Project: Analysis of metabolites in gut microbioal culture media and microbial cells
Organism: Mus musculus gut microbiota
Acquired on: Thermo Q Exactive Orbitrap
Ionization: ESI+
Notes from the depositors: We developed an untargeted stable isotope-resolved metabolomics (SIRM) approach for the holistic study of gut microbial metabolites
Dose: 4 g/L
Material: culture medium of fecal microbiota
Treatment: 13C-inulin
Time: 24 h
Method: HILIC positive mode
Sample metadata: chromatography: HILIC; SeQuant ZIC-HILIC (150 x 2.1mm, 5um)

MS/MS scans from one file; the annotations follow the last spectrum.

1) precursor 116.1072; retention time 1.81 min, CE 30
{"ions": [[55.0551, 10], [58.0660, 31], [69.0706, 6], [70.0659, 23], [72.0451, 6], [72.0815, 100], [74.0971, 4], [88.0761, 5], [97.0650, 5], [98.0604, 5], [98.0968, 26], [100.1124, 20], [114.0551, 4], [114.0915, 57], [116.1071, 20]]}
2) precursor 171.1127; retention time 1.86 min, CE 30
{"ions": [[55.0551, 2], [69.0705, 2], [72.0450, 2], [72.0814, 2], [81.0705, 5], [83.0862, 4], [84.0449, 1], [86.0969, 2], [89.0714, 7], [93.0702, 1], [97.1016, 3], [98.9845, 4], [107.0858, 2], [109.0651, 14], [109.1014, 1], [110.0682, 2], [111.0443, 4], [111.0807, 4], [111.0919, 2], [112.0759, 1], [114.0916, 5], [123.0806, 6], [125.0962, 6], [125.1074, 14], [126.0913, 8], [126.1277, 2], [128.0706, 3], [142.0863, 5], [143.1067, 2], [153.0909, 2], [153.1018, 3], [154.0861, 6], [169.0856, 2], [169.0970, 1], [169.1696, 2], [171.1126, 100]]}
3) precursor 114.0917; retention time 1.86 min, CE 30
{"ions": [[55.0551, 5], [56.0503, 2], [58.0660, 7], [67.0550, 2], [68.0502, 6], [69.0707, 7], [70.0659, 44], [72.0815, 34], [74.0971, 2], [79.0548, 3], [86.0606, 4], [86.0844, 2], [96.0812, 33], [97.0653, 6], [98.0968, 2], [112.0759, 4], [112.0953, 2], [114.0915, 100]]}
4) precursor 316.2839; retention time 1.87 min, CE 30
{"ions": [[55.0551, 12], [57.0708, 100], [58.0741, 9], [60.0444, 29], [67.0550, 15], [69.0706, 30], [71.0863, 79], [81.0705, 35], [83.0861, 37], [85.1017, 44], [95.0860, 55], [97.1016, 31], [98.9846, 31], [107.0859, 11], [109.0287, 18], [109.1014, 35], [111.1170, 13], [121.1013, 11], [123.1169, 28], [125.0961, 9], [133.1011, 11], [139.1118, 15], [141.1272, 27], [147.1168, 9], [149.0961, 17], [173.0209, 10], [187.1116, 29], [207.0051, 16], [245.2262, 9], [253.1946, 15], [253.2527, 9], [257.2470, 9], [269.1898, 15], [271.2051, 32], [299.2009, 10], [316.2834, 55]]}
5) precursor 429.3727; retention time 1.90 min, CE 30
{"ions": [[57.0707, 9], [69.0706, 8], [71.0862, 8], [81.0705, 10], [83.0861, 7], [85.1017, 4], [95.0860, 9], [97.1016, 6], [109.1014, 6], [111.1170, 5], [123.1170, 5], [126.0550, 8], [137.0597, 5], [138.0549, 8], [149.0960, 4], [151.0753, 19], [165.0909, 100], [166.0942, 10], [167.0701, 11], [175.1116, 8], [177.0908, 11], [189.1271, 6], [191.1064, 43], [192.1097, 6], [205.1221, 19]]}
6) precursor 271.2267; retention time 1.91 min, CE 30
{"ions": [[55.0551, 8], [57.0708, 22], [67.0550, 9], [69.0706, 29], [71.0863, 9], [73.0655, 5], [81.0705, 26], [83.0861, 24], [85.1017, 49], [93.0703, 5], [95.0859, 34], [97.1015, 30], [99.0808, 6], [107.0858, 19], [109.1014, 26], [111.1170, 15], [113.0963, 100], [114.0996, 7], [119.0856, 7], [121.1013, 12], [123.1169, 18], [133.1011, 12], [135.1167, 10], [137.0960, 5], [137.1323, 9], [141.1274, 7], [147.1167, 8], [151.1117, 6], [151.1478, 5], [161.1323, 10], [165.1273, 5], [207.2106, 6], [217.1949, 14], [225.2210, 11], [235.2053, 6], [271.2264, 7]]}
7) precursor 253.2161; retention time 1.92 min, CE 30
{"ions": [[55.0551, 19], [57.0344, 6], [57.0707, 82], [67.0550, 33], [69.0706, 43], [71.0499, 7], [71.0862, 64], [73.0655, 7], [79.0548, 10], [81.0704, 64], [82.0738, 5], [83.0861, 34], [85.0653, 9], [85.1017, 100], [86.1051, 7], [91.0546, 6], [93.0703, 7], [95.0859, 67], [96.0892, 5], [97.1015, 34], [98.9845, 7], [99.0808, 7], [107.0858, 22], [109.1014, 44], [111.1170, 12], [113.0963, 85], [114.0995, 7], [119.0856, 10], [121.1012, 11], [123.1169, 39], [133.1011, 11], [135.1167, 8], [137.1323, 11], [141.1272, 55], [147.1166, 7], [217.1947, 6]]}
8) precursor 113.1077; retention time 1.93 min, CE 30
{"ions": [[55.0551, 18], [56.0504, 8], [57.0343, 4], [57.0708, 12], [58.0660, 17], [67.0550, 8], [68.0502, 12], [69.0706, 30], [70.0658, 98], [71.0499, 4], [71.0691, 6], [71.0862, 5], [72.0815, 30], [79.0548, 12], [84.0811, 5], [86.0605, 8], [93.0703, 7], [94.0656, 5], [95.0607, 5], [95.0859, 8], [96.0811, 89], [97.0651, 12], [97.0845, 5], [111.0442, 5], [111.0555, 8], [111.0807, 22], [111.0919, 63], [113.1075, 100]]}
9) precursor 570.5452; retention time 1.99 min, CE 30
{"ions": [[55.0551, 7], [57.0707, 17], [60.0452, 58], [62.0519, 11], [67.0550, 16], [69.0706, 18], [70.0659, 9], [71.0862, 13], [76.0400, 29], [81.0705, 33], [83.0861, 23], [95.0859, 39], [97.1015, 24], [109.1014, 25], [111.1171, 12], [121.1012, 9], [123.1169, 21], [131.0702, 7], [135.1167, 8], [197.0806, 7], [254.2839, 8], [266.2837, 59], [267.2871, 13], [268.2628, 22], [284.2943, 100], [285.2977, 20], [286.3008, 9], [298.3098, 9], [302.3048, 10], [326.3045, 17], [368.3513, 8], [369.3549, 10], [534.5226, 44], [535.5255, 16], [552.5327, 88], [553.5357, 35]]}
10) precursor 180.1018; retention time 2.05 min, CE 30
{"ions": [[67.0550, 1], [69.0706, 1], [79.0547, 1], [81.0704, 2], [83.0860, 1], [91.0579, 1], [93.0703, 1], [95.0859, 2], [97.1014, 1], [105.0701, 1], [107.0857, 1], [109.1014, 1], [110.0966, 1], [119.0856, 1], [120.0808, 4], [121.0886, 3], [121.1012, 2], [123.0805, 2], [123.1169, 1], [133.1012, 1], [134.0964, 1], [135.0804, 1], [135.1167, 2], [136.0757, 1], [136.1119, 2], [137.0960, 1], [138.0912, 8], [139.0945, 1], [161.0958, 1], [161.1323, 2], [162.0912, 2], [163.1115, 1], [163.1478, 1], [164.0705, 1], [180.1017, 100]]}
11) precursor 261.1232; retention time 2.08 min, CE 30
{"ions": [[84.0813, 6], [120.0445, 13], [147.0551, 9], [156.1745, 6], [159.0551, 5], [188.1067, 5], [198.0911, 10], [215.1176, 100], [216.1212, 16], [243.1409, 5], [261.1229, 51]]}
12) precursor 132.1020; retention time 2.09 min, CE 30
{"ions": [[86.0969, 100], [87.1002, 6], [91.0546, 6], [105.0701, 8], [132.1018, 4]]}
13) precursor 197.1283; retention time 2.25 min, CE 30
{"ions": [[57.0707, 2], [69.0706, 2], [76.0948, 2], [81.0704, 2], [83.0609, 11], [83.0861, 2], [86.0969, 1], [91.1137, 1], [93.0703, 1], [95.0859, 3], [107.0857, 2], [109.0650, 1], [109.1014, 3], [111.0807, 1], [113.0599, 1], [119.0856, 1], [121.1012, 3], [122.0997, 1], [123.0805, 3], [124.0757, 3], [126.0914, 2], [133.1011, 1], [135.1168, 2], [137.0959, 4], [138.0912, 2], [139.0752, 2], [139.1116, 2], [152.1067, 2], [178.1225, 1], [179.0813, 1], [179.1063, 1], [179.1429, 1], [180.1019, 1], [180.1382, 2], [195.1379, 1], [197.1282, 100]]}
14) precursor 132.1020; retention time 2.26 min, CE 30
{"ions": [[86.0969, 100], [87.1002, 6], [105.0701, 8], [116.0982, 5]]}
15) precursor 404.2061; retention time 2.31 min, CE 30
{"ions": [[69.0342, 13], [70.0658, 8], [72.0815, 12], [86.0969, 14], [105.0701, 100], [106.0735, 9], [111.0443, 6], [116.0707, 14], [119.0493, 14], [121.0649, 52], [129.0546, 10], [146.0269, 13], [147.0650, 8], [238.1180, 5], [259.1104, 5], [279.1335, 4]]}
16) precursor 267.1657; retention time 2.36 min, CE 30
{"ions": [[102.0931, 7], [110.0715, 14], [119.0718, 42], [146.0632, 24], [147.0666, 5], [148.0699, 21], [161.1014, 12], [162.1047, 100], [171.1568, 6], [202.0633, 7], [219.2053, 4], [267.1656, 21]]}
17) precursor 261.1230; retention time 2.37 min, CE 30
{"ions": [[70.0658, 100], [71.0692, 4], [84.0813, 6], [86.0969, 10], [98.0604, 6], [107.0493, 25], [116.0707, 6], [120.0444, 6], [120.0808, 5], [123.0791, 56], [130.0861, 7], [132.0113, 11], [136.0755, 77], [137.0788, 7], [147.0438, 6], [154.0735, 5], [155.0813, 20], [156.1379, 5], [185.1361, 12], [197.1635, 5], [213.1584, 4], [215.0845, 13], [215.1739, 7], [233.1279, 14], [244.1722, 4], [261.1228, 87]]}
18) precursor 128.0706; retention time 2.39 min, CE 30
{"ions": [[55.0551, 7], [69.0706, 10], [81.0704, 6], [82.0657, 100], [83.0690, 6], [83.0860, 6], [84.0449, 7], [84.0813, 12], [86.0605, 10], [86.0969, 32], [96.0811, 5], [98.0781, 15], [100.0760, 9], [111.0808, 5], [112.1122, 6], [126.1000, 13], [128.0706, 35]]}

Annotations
1 (116.1072): Ion formula C6H14NO+; adduct and structure open.
Peak formulas, by exact mass: 55.0551 = C4H7+ (loss of C2H7NO); 58.0660 = C3H8N+ (loss of C3H6O); 69.0706 = C5H9+ (loss of CH5NO); 70.0659 = C4H8N+ (loss of C2H6O); 72.0451 = C3H6NO+ (loss of C3H8); 72.0815 = C4H10N+ (loss of C2H4O); 74.0971 = C4H12N+ (loss of C2H2O); 88.0761 = C4H10NO+ (loss of C2H4); 98.0968 = C6H12N+ (loss of H2O); 116.1071 = precursor
2 (171.1127): Ion formula C8H15N2O2+; adduct and structure open.
Peak formulas, by exact mass: 55.0551 = C4H7+; 69.0705 = C5H9+; 72.0450 = C3H6NO+ (loss of C5H9NO); 72.0814 = C4H10N+ (loss of C4H5NO2); 81.0705 = C6H9+ (loss of C2H6N2O2); 83.0862 = C6H11+ (loss of C2H4N2O2); 84.0449 = C4H6NO+ (loss of C4H9NO); 86.0969 = C5H12N+ (loss of C3H3NO2); 89.0714 = C3H9N2O+ (loss of C5H6O); 93.0702 = C7H9+ (loss of CH6N2O2); 97.1016 = C7H13+ (loss of CH2N2O2); 109.0651 = C7H9O+ (loss of CH6N2O); 111.0443 = C6H7O2+ (loss of C2H8N2); 111.0807 = C7H11O+ (loss of CH4N2O); 111.0919 = C6H11N2+ (loss of C2H4O2); 112.0759 = C6H10NO+ (loss of C2H5NO); 114.0916 = C6H12NO+ (loss of C2H3NO); 125.1074 = C7H13N2+ (loss of CH2O2); 126.0913 = C7H12NO+ (loss of CH3NO); 128.0706 = C6H10NO2+ (loss of C2H5N); 142.0863 = C7H12NO2+ (loss of CH3N); 153.1018 = C8H13N2O+ (loss of H2O); 154.0861 = C8H12NO2+ (loss of NH3); 171.1126 = precursor
3 (114.0917): Ion formula C6H12NO+; adduct and structure open.
Peak formulas, by exact mass: 55.0551 = C4H7+ (loss of C2H5NO); 56.0503 = C3H6N+ (loss of C3H6O); 58.0660 = C3H8N+ (loss of C3H4O); 67.0550 = C5H7+ (loss of CH5NO); 68.0502 = C4H6N+ (loss of C2H6O); 69.0707 = C5H9+ (loss of CH3NO); 70.0659 = C4H8N+ (loss of C2H4O); 72.0815 = C4H10N+ (loss of C2H2O); 79.0548 = C6H7+ (loss of H2O + NH3); 86.0606 = C4H8NO+ (loss of C2H4); 96.0812 = C6H10N+ (loss of H2O); 97.0653 = C6H9O+ (loss of NH3); 114.0915 = precursor
4 (316.2839): Ion formula C18H38NO3+; adduct and structure open.
Peak formulas, by exact mass: 55.0551 = C4H7+; 57.0708 = C4H9+; 67.0550 = C5H7+; 69.0706 = C5H9+; 71.0863 = C5H11+; 81.0705 = C6H9+; 83.0861 = C6H11+; 85.1017 = C6H13+; 95.0860 = C7H11+; 97.1016 = C7H13+; 107.0859 = C8H11+; 109.1014 = C8H13+; 111.1170 = C8H15+; 121.1013 = C9H13+; 123.1169 = C9H15+; 125.0961 = C8H13O+; 133.1011 = C10H13+; 139.1118 = C9H15O+; 141.1272 = C9H17O+; 147.1168 = C11H15+; 149.0961 = C10H13O+; 245.2262 = C18H29+ (loss of H9NO3); 253.2527 = C17H33O+ (loss of CH5NO2); 257.2470 = C16H33O2+ (loss of C2H5NO)
5 (429.3727): Ion formula C29H49O2+; adduct and structure open.
Peak formulas, by exact mass: 57.0707 = C4H9+; 69.0706 = C5H9+; 71.0862 = C5H11+; 81.0705 = C6H9+; 83.0861 = C6H11+; 85.1017 = C6H13+; 95.0860 = C7H11+; 97.1016 = C7H13+; 109.1014 = C8H13+; 111.1170 = C8H15+; 123.1170 = C9H15+; 137.0597 = C8H9O2+; 149.0960 = C10H13O+; 151.0753 = C9H11O2+; 165.0909 = C10H13O2+; 175.1116 = C12H15O+; 177.0908 = C11H13O2+; 189.1271 = C13H17O+; 191.1064 = C12H15O2+; 205.1221 = C13H17O2+
6 (271.2267): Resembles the [M+H]+ spectrum of FA 14:1 (m/z 227.2006); the precursor differs by +C2H4O. Ion C16H31O3+, neutral C16H30O3. The link is tentative.
Peak formulas, by exact mass: 55.0551 = C4H7+; 57.0708 = C4H9+; 67.0550 = C5H7+; 69.0706 = C5H9+; 71.0863 = C5H11+; 73.0655 = C4H9O+; 81.0705 = C6H9+; 83.0861 = C6H11+; 85.1017 = C6H13+; 93.0703 = C7H9+; 95.0859 = C7H11+; 97.1015 = C7H13+; 99.0808 = C6H11O+; 107.0858 = C8H11+; 109.1014 = C8H13+; 111.1170 = C8H15+; 113.0963 = C7H13O+; 121.1013 = C9H13+; 123.1169 = C9H15+; 135.1167 = C10H15+; 137.0960 = C9H13O+; 137.1323 = C10H17+; 141.1274 = C9H17O+; 235.2053 = C16H27O+ (loss of 2 H2O); 271.2264 = precursor
7 (253.2161): Ion formula C16H29O2+; adduct and structure open. Likely class: Fatty Acyls.
Peak formulas, by exact mass: 55.0551 = C4H7+; 57.0344 = C3H5O+; 57.0707 = C4H9+; 67.0550 = C5H7+; 69.0706 = C5H9+; 71.0499 = C4H7O+; 71.0862 = C5H11+; 73.0655 = C4H9O+; 79.0548 = C6H7+; 81.0704 = C6H9+; 83.0861 = C6H11+; 85.0653 = C5H9O+; 85.1017 = C6H13+; 91.0546 = C7H7+; 93.0703 = C7H9+; 95.0859 = C7H11+; 97.1015 = C7H13+; 99.0808 = C6H11O+; 107.0858 = C8H11+; 109.1014 = C8H13+; 111.1170 = C8H15+; 113.0963 = C7H13O+; 119.0856 = C9H11+; 121.1012 = C9H13+; 123.1169 = C9H15+; 133.1011 = C10H13+; 135.1167 = C10H15+; 137.1323 = C10H17+; 141.1272 = C9H17O+; 217.1947 = C16H25+ (loss of 2 H2O)
8 (113.1077): Ion formula C6H13N2+; adduct and structure open.
Peak formulas, by exact mass: 55.0551 = C4H7+ (loss of C2H6N2); 56.0504 = C3H6N+ (loss of C3H7N); 57.0708 = C4H9+ (loss of C2H4N2); 58.0660 = C3H8N+ (loss of C3H5N); 67.0550 = C5H7+ (loss of CH6N2); 68.0502 = C4H6N+ (loss of C2H7N); 69.0706 = C5H9+ (loss of CH4N2); 70.0658 = C4H8N+ (loss of C2H5N); 71.0862 = C5H11+ (loss of CH2N2); 72.0815 = C4H10N+ (loss of C2H3N); 84.0811 = C5H10N+ (loss of CH3N); 96.0811 = C6H10N+ (loss of NH3); 113.1075 = precursor
9 (570.5452): Ion C35H72NO4+, likely [M+H]+ of C35H71NO4; structure open. Likely class: Sphingolipids.
Peak formulas, by exact mass: 55.0551 = C4H7+; 57.0707 = C4H9+; 60.0452 = C2H6NO+; 67.0550 = C5H7+; 69.0706 = C5H9+; 70.0659 = C4H8N+; 71.0862 = C5H11+; 76.0400 = C2H6NO2+; 81.0705 = C6H9+; 83.0861 = C6H11+; 95.0859 = C7H11+; 97.1015 = C7H13+; 109.1014 = C8H13+; 111.1171 = C8H15+; 121.1012 = C9H13+; 123.1169 = C9H15+; 131.0702 = C6H11O3+; 135.1167 = C10H15+; 254.2839 = C17H36N+; 266.2837 = C18H36N+; 268.2628 = C17H34NO+; 284.2943 = C18H38NO+; 298.3098 = C19H40NO+; 302.3048 = C18H40NO2+; 326.3045 = C20H40NO2+
10 (180.1018): Ion formula C10H14NO2+; adduct and structure open.
Peak formulas, by exact mass: 67.0550 = C5H7+; 69.0706 = C5H9+; 79.0547 = C6H7+; 81.0704 = C6H9+ (loss of C4H5NO2); 83.0860 = C6H11+ (loss of C4H3NO2); 93.0703 = C7H9+ (loss of C3H5NO2); 95.0859 = C7H11+ (loss of C3H3NO2); 97.1014 = C7H13+ (loss of C3HNO2); 105.0701 = C8H9+ (loss of C2H5NO2); 107.0857 = C8H11+ (loss of C2H3NO2); 109.1014 = C8H13+ (loss of C2HNO2); 110.0966 = C7H12N+ (loss of C3H2O2); 119.0856 = C9H11+ (loss of CH3NO2); 120.0808 = C8H10N+ (loss of C2H4O2); 121.0886 = C8H11N+•; 121.1012 = C9H13+ (loss of CHNO2); 123.0805 = C8H11O+ (loss of C2H3NO); 134.0964 = C9H12N+ (loss of CH2O2); 135.0804 = C9H11O+ (loss of CH3NO); 136.0757 = C8H10NO+ (loss of C2H4O); 136.1119 = C9H14N+ (loss of CO2); 137.0960 = C9H13O+ (loss of HNCO); 138.0912 = C8H12NO+ (loss of C2H2O); 162.0912 = C10H12NO+ (loss of H2O); 164.0705 = C9H10NO2+ (loss of CH4); 180.1017 = precursor
11 (261.1232): Ion C14H17N2O3+, likely [M+H]+ of C14H16N2O3; structure open.
Peak formulas, by exact mass: 84.0813 = C5H10N+; 120.0445 = C7H6NO+; 147.0551 = C8H7N2O+; 159.0551 = C9H7N2O+; 188.1067 = C12H14NO+ (loss of C2H3NO2); 198.0911 = C13H12NO+ (loss of CH5NO2); 215.1176 = C13H15N2O+ (loss of CH2O2); 261.1229 = precursor
Ranked candidates for C14H16N2O3 [M+H]+: 0.11 4-methyl-2-[(3-oxoisoindol-1-ylidene)amino]pentanoic acid, CC(C)CC(N=C1NC(=O)c2ccccc21)C(=O)O; 0.89 other
12 (132.1020): Ion formula C6H14NO2+; adduct and structure open. May be an in-source fragment.
Peak formulas, by exact mass: 86.0969 = C5H12N+ (loss of CH2O2); 132.1018 = precursor
13 (197.1283): Best ion formula, uncertain: C10H17N2O2+.
Peak formulas, by exact mass: 57.0707 = C4H9+; 69.0706 = C5H9+; 81.0704 = C6H9+; 83.0609 = C4H7N2+; 83.0861 = C6H11+; 86.0969 = C5H12N+; 93.0703 = C7H9+; 95.0859 = C7H11+; 107.0857 = C8H11+ (loss of C2H6N2O2); 109.0650 = C7H9O+ (loss of C3H8N2O); 109.1014 = C8H13+ (loss of C2H4N2O2); 111.0807 = C7H11O+ (loss of C3H6N2O); 113.0599 = C6H9O2+ (loss of C4H8N2); 119.0856 = C9H11+ (loss of CH6N2O2); 121.1012 = C9H13+ (loss of CH4N2O2); 123.0805 = C8H11O+ (loss of C2H6N2O); 124.0757 = C7H10NO+ (loss of C3H7NO); 126.0914 = C7H12NO+ (loss of C3H5NO); 137.0959 = C9H13O+ (loss of CH4N2O); 138.0912 = C8H12NO+ (loss of C2H5NO); 139.0752 = C8H11O2+ (loss of C2H6N2); 139.1116 = C9H15O+ (loss of CH2N2O); 152.1067 = C9H14NO+ (loss of CH3NO); 180.1019 = C10H14NO2+ (loss of NH3); 197.1282 = precursor
14 (132.1020): Ion C6H14NO2+, likely [M+H]+ of C6H13NO2; structure open. Likely class: Carboxylic acids and derivatives.
Peak formulas, by exact mass: 86.0969 = C5H12N+ (loss of CH2O2)
Ranked candidates for C6H13NO2 [M+H]+: 0.17 Leucine, CC(C)CC(N)C(=O)O; 0.05 Isoleucine, CCC(C)C(N)C(=O)O; 0.78 other
15 (404.2061): Ion C22H30NO6+, likely [M+NH4]+ of C22H26O6; structure open.
Peak formulas, by exact mass: 69.0342 = C4H5O+; 105.0701 = C8H9+; 111.0443 = C6H7O2+; 119.0493 = C8H7O+; 121.0649 = C8H9O+; 129.0546 = C6H9O3+; 147.0650 = C6H11O4+
Ranked candidates for C22H26O6 [M+NH4]+: 0.47 Cc1ccc(C2OC3COC(c4ccc(C)cc4)OC3C(C(O)CO)O2)cc1; 0.09 Cc1ccc(C2OCC(C(O)C(O)C3COC(c4ccc(C)cc4)O3)O2)cc1; 0.04 Cc1ccccc1C1OC2COC(c3ccccc3C)OC2C(C(O)CO)O1; 0.03 Cc1ccc(C2OCC(C3OC(c4ccc(C)cc4)OC3C(O)CO)O2)cc1; 0.37 other
16 (267.1657): No confident match or formula.
17 (261.1230): cyclo(tyrosyl-prolyl), O=C1NC(Cc2ccc(O)cc2)C(=O)N2CCCC12 or a close isomer (C14H16N2O3, [M+H]+).
Peak formulas, by exact mass: 70.0658 = C4H8N+; 84.0813 = C5H10N+; 86.0969 = C5H12N+; 98.0604 = C5H8NO+; 107.0493 = C7H7O+; 116.0707 = C5H10NO2+; 120.0444 = C7H6NO+; 120.0808 = C8H10N+; 130.0861 = C6H12NO2+; 136.0755 = C8H10NO+; 147.0438 = C9H7O2+; 155.0813 = C7H11N2O2+; 233.1279 = C13H17N2O2+ (loss of CO); 261.1228 = precursor
Ranked candidates for C14H16N2O3 [M+H]+: 0.15 cyclo(tyrosyl-prolyl), O=C1NC(Cc2ccc(O)cc2)C(=O)N2CCCC12; 0.85 other
18 (128.0706): Ion formula C6H10NO2+; adduct and structure open.
Peak formulas, by exact mass: 55.0551 = C4H7+ (loss of C2H3NO2); 69.0706 = C5H9+ (loss of CHNO2); 82.0657 = C5H8N+ (loss of CH2O2); 84.0449 = C4H6NO+ (loss of C2H4O); 84.0813 = C5H10N+ (loss of CO2); 86.0605 = C4H8NO+ (loss of C2H2O); 100.0760 = C5H10NO+ (loss of CO); 128.0706 = precursor
